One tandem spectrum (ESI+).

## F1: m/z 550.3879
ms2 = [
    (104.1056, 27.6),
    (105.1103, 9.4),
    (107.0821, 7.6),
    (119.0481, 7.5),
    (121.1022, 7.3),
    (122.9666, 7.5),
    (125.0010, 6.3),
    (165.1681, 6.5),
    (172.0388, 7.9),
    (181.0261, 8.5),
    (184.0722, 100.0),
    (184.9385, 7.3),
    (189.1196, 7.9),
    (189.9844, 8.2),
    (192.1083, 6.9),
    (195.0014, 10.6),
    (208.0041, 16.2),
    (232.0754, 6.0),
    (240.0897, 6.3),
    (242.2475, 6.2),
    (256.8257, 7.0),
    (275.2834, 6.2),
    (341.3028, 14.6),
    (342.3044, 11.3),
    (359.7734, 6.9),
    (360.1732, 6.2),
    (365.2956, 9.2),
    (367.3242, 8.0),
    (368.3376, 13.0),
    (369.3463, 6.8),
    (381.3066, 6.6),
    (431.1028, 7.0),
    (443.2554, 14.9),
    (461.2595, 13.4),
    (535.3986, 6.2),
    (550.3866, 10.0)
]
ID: Lipid: LPC 20:1 (C28H56NO7P, [M+H]+). RT 7.2 min.
Assigned peaks: 172.0388 = C10H6NO2+; 181.0261 = C5H10O5P+; 184.0722 = C9H12O4+•; 242.2475 = C15H32NO+; 550.3866 = precursor

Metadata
Organism listed for the study: Porites
Acquired on: maXis
Method: maXis QTOF
Data set: Coral Interface Metabolomics
Keywords: Coral
